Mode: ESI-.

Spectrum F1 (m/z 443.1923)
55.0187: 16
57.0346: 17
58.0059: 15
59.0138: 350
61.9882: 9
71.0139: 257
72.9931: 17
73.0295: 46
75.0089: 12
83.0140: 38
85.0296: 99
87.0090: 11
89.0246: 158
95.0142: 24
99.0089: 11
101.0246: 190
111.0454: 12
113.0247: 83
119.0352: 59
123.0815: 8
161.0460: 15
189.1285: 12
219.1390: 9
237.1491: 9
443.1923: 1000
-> C21H31O10-; most likely C21H32O10 as [M-H]-. No structure assigned. Class: Prenol lipids. CE 27.5.
Peak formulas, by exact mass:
55.0187 C3H3O-
57.0346 C3H5O-
59.0138 C2H3O2-
71.0139 C3H3O2-
72.9931 C2HO3-
73.0295 C3H5O2-
83.0140 C4H3O2-
85.0296 C4H5O2-
89.0246 C3H5O3-
95.0142 C5H3O2-
101.0246 C4H5O3-
113.0247 C5H5O3-
119.0352 C4H7O4-
161.0460 C6H9O5-
443.1923 C21H31O10- (precursor)
Ranked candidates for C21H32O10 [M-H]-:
dihydrophaseic acid 4-O-glucoside, CC(C=CC1(O)C2(C)COC1(C)CC(OC1OC(CO)C(O)C(O)C1O)C2)=CC(=O)O, p=16%
other, p=84%

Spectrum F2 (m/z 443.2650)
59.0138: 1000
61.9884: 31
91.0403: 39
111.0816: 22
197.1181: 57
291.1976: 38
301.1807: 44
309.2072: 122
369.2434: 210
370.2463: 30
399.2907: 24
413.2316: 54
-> Composition C23H39O8-; not identified further. CE 27.5.
Peak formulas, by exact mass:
59.0138 C2H3O2-
197.1181 C11H17O3-
309.2072 C18H29O4- loss of C5H10O4

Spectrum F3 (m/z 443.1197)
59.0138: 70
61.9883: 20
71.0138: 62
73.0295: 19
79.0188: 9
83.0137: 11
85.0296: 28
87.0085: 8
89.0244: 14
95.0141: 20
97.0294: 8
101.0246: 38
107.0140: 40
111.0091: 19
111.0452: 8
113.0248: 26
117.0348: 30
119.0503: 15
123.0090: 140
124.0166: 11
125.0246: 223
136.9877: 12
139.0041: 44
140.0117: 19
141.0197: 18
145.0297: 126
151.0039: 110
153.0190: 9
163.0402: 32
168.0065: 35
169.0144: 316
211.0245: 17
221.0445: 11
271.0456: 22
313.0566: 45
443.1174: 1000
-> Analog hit: Eucalmaidin B | CC(C)(O)C1CC=C(C(=O)OCC2OC(Oc3c(O)cc(C(=O)O)cc3O)C(O)C(O)C2O)CC1 | [M-H]- | delta -54.0470 | -C4H6. Formula C19H24O12, [M-H]-. The link is tentative. CE 27.5.
Peak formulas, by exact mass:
59.0138 C2H3O2-
71.0138 C3H3O2-
73.0295 C3H5O2-
79.0188 C5H3O-
83.0137 C4H3O2-
85.0296 C4H5O2-
89.0244 C3H5O3-
95.0141 C5H3O2-
97.0294 C5H5O2-
101.0246 C4H5O3-
113.0248 C5H5O3-
125.0246 C6H5O3-
141.0197 C6H5O4-
153.0190 C7H5O4-
168.0065 C7H4O5-•
169.0144 C7H5O5-
211.0245 C9H7O6-
313.0566 C13H13O9- loss of C6H10O3
443.1174 C19H23O12- (precursor)

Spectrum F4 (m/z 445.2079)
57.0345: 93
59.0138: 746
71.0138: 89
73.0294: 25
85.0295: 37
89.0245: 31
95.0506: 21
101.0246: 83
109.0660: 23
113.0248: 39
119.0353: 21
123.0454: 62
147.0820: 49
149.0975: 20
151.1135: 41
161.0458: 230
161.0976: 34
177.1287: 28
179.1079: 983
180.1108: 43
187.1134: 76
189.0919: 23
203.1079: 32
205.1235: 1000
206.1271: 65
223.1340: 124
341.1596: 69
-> C21H33O10-; most likely C19H30O8 as [M+CH3COO]-. No structure assigned. CE 27.5.
Peak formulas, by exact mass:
57.0345 C3H5O-
59.0138 C2H3O2-
71.0138 C3H3O2-
101.0246 C4H5O3-
123.0454 C7H7O2-
147.0820 C10H11O-
151.1135 C10H15O-
161.0458 C6H9O5-
179.1079 C11H15O2-
187.1134 C13H15O-
205.1235 C13H17O2-
223.1340 C13H19O3-

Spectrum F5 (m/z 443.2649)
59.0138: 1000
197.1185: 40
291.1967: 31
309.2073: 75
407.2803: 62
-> Composition C23H39O8-; not identified further. CE 27.5.
Peak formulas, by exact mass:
59.0138 C2H3O2-
197.1185 C11H17O3-
309.2073 C18H29O4- loss of C5H10O4

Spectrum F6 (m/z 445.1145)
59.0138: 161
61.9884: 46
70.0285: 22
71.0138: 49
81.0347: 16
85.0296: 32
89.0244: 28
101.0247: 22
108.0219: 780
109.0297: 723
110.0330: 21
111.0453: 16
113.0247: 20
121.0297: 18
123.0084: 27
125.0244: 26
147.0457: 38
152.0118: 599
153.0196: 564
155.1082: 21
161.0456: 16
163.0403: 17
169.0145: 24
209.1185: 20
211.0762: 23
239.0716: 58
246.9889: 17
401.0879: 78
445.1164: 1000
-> C22H21O10-; most likely C22H22O10 as [M-H]-. No structure assigned. Class: Organooxygen compounds. CE 27.5.
Peak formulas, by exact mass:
59.0138 C2H3O2-
71.0138 C3H3O2-
85.0296 C4H5O2-
108.0219 C6H4O2-•
109.0297 C6H5O2-
147.0457 C9H7O2-
152.0118 C7H4O4-•
153.0196 C7H5O4-
239.0716 C15H11O3-
401.0879 C20H17O9- loss of C2H4O
445.1164 C22H21O10- (precursor)

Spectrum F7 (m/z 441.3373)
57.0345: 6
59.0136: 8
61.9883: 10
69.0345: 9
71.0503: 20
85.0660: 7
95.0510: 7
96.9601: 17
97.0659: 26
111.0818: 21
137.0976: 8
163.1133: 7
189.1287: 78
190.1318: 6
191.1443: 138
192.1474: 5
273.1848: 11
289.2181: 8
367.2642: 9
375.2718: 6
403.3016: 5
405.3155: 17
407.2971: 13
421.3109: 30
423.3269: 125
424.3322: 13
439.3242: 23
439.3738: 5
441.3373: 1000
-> Composition C29H45O3-; not identified further. CE 27.5.
Peak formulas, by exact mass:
57.0345 C3H5O-
59.0136 C2H3O2-
69.0345 C4H5O-
71.0503 C4H7O-
85.0660 C5H9O-
95.0510 C6H7O-
97.0659 C6H9O-
111.0818 C7H11O-
137.0976 C9H13O-
163.1133 C11H15O-
189.1287 C13H17O-
191.1443 C13H19O-
289.2181 C19H29O2- loss of C10H16O
367.2642 C25H35O2- loss of C4H10O
405.3155 C29H41O- loss of 2 H2O
407.2971 C28H39O2- loss of CH6O
423.3269 C29H43O2- loss of H2O
441.3373 C29H45O3- (precursor)

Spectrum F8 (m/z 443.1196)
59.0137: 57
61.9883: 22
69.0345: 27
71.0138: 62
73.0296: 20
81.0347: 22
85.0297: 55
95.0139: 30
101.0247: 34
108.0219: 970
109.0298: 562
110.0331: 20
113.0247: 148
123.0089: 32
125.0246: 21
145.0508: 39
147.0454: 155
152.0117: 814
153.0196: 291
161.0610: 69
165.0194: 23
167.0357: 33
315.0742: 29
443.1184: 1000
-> Ion C19H23O12-; neutral C19H24O12, RDBE 8; structure open. CE 27.5.
Peak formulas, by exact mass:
59.0137 C2H3O2-
71.0138 C3H3O2-
85.0297 C4H5O2-
108.0219 C6H4O2-•
109.0298 C6H5O2-
113.0247 C5H5O3-
145.0508 C6H9O4-
147.0454 C9H7O2-
152.0117 C7H4O4-•
153.0196 C7H5O4-
161.0610 C10H9O2-
443.1184 C19H23O12- (precursor)

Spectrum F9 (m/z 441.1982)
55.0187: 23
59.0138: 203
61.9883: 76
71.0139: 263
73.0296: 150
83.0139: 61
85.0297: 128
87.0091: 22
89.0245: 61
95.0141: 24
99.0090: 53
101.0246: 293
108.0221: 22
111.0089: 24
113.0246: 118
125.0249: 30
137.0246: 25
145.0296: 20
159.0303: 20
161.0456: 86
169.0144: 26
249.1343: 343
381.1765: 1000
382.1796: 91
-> C18H33O12-; most likely C16H30O10 as [M+CH3COO]-. No structure assigned. CE 27.5.
Peak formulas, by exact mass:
59.0138 C2H3O2-
71.0139 C3H3O2-
73.0296 C3H5O2-
83.0139 C4H3O2-
85.0297 C4H5O2-
89.0245 C3H5O3-
99.0090 C4H3O3-
101.0246 C4H5O3-
113.0246 C5H5O3-
161.0456 C6H9O5-
249.1343 C11H21O6- loss of C7H12O6
381.1765 C16H29O10- loss of C2H4O2
Ranked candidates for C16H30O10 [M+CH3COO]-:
CC(C)COC1OC(COC2OC(C)C(O)C(O)C2O)C(O)C(O)C1O (in silico), p=9%
CC1OC(OCC2OC(OC(C)(C)C)C(O)C(O)C2O)C(O)C(O)C1O, p=3%
CCC(C)OC1OC(COC2OC(C)C(O)C(O)C2O)C(O)C(O)C1O (in silico), p=3%
other, p=85%

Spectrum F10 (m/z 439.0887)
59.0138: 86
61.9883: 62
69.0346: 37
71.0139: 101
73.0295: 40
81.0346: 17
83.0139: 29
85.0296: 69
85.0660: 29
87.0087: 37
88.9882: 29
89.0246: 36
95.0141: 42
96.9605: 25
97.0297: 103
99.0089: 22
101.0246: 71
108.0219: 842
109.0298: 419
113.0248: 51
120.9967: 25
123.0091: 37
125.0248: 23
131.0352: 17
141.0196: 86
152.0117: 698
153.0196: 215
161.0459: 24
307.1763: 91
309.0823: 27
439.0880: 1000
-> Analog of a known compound (COc1cc(C(=O)O)ccc1OC1OC(COC(=O)c2ccc(O)c(O)c2)C(O)C(O)C1O); mass difference -26.0157, -C2H2. So [M-H]- of C19H20O12. Treat the relationship as a lead only. CE 27.5.
Peak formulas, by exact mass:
71.0139 C3H3O2-
83.0139 C4H3O2-
97.0297 C5H5O2-
108.0219 C6H4O2-•
109.0298 C6H5O2-
141.0196 C6H5O4-
152.0117 C7H4O4-•
153.0196 C7H5O4-
439.0880 C19H19O12- (precursor)

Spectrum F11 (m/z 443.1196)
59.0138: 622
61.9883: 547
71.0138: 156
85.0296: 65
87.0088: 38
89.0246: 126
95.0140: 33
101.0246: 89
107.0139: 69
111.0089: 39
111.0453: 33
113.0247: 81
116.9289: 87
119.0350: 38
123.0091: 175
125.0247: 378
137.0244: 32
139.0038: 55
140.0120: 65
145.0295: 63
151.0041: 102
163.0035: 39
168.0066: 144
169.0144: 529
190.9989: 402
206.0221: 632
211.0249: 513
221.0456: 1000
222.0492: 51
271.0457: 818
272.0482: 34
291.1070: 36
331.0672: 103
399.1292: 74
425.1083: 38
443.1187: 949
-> Composition C19H23O12-; not identified further. CE 27.5.
Peak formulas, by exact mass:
59.0138 C2H3O2-
71.0138 C3H3O2-
85.0296 C4H5O2-
89.0246 C3H5O3-
101.0246 C4H5O3-
113.0247 C5H5O3-
125.0247 C6H5O3-
145.0295 C9H5O2-
168.0066 C7H4O5-•
169.0144 C7H5O5-
206.0221 C10H6O5-•
211.0249 C9H7O6-
221.0456 C11H9O5-
271.0457 C11H11O8- loss of C8H12O4
331.0672 C13H15O10- loss of C6H8O2
399.1292 C18H23O10- loss of CO2
443.1187 C19H23O12- (precursor)

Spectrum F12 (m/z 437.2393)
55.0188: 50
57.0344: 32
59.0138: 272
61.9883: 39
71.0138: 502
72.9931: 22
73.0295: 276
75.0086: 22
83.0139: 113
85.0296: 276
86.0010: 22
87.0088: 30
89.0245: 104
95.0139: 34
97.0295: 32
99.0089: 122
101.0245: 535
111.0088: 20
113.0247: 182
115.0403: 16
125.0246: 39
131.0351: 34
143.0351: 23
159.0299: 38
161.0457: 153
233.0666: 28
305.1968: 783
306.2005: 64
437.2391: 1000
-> C20H37O10-; most likely C20H38O10 as [M-H]-. No structure assigned. Class: Fatty Acyls. CE 27.5.
Peak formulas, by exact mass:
55.0188 C3H3O-
57.0344 C3H5O-
59.0138 C2H3O2-
71.0138 C3H3O2-
73.0295 C3H5O2-
83.0139 C4H3O2-
85.0296 C4H5O2-
89.0245 C3H5O3-
95.0139 C5H3O2-
97.0295 C5H5O2-
99.0089 C4H3O3-
101.0245 C4H5O3-
113.0247 C5H5O3-
125.0246 C6H5O3-
131.0351 C5H7O4-
159.0299 C6H7O5-
161.0457 C6H9O5-
305.1968 C15H29O6- loss of C5H8O4
437.2391 C20H37O10- (precursor)

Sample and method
Organism listed for the study: Quercus aliena var. acutiserrata
Acquired on: Q Exactive
Study: Reference metabolome of Quercus aliena var. acutiserrata, several tissues, redundant spectra removed
